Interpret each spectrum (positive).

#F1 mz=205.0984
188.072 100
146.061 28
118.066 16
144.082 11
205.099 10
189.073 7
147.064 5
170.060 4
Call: Neutral formula C11H12N2O2 ([M+H]+); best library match Tryptophan, SMILES NC(Cc1c[nH]c2ccccc12)C(=O)O. Could also be O=C(O)CNCc1c[nH]c2ccccc12. Belongs to Organoheterocyclic compounds > Indoles and derivatives. tR 2.9 min.
Peaks: 205.099 C11H13N2O2+ precursor; 188.072 C11H10NO2+; 146.061 C9H8NO+; 144.082 C10H10N+; 118.066 C8H8N+

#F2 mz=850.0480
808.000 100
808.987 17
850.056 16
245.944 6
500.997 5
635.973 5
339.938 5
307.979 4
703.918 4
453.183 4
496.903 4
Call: Unassigned. tR 4.3 min.

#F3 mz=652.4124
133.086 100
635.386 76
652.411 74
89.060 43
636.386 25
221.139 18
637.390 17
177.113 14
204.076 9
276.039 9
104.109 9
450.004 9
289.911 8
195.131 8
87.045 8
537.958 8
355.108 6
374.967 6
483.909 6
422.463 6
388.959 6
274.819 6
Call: The ion is C28H62NO15+. Likely class: Organooxygen compounds. tR 4.5 min.
Peaks: 652.411 C28H62NO15+ precursor; 636.386 C27H58NO15+; 635.386 C28H59O15+; 221.139 C10H21O5+; 177.113 C8H17O4+; 133.086 C6H13O3+; 89.060 C4H9O2+; 87.045 C4H7O2+

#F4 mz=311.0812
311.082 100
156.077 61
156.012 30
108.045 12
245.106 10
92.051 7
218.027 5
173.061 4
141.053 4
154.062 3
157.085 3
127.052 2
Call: Formula C12H14N4O4S, ion [M+H]+. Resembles Sulfadimethoxine (c1(N)ccc(S(=O)(=O)Nc2cc(OC)nc(OC)n2)cc1) but not peak for peak; possibly an isomer. The isomer Sulfadoxine (COc1ncnc(NS(=O)(=O)c2ccc(N)cc2)c1OC) fits about as well. Class: Benzene and substituted derivatives. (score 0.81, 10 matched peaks). tR 5.0 min.
Peaks: 311.082 C12H15N4O4S+ precursor; 245.106 C12H13N4O2+; 156.077 C6H10N3O2+; 156.012 C6H6NO2S+; 154.062 C6H8N3O2+; 127.052 C5H7N2O2+; 108.045 C6H6NO+

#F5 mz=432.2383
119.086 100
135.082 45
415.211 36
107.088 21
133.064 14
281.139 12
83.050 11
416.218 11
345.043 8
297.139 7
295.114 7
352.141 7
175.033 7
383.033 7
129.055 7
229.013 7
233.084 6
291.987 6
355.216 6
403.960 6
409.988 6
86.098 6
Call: The ion is C24H34NO6+. tR 7.2 min.
Peaks: 281.139 C15H21O5+; 135.082 C9H11O+; 129.055 C6H9O3+; 119.086 C9H11+; 83.050 C5H7O+

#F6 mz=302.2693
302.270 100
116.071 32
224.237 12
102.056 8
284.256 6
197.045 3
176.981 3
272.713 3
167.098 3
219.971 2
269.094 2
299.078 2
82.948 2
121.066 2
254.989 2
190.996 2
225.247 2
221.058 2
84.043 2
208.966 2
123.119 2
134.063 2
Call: The ion is C17H36NO3+. tR 7.3 min.
Peaks: 302.270 C17H36NO3+ precursor; 121.066 C8H9O+; 116.071 C5H10NO2+; 102.056 C4H8NO2+
Structure candidates for C17H32O3 [M+NH4]+, most likely first: 2-tetradecyloxirane-2-carboxylic acid, CCCCCCCCCCCCCCC1(C(=O)O)CO1: 7%; none of these: 93%

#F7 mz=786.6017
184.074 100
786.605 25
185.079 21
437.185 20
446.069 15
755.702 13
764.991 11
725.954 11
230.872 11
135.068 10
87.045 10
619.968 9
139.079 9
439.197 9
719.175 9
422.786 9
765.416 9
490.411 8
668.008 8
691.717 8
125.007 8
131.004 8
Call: [M+H]+ of PC 36:2, C44H84NO8P (rule-based lipid annotation). tR 7.4 min.
Peaks: 786.605 C44H85NO8P+ precursor; 184.074 C5H15NO4P+; 135.068 C8H9NO+•; 87.045 C4H7O2+

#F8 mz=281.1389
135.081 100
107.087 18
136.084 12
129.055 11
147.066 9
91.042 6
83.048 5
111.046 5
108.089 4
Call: The ion is C15H21O5+. tR 7.4 min.
Peaks: 147.066 C6H11O4+; 135.081 C9H11O+; 129.055 C6H9O3+; 111.046 C6H7O2+; 107.087 C8H11+
Structure candidates for C15H22O6 [M+H-H2O]+, most likely first: Cc1ccc(C2OC(CO)C(O)C(C(O)CO)O2)cc1C: 9%; Cc1ccc(C2OCC(O)C(C(O)C(O)CO)O2)c(C)c1: 5%; none of these: 86%

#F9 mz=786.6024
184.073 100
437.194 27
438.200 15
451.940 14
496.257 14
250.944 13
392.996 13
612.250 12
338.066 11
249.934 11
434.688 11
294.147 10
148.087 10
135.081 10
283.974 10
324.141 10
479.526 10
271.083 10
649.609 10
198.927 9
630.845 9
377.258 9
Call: [M+H]+ of PC 36:2, C44H84NO8P (rule-based lipid annotation). tR 7.5 min.
Peaks: 294.147 C12H25NO5P+; 184.073 C9H12O4+•; 135.081 C9H11O+

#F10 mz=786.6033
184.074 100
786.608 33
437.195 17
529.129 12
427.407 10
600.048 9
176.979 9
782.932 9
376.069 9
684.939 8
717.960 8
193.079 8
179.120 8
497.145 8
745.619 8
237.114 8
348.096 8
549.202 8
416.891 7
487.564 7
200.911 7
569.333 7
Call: phosphatidylcholine; PC 36:2; C44H84NO8P; [M+H]+. tR 7.6 min.
Peaks: 786.608 C44H85NO8P+ precursor; 237.114 C13H17O4+; 184.074 C5H15NO4P+

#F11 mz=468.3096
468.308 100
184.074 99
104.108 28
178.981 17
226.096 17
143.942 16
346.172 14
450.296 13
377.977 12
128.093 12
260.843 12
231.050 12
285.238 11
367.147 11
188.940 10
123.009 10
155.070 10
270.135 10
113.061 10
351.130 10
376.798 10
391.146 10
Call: Fragments are those of a lysophosphatidylcholine. Mass fits LPC 14:0, C22H46NO7P, as [M+H]+. Branching and the place of the chain on the backbone are not determined. tR 7.6 min.
Peaks: 468.308 C22H47NO7P+ precursor; 184.074 C5H15NO4P+; 113.061 C6H9O2+; 104.108 C5H14NO+

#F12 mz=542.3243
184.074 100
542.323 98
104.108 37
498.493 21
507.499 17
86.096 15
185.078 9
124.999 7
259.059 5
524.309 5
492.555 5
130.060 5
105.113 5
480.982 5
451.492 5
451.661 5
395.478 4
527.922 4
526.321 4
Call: lysophosphatidylcholine; LPC 20:5; C28H48NO7P; [M+H]+. tR 7.8 min.
Peaks: 542.323 C28H49NO7P+ precursor; 184.074 C5H15NO4P+; 104.108 C5H14NO+

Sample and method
Organism or sample type: Mus musculus
MS platform: maXis 4G
Study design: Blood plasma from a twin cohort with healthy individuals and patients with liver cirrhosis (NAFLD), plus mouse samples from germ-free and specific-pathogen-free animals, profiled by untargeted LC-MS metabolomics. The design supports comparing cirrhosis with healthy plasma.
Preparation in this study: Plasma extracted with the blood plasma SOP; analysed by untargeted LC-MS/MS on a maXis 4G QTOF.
Sample: group: specific-pathogen-free mouse
Data set: Nobel twin study blood plasma
Accession: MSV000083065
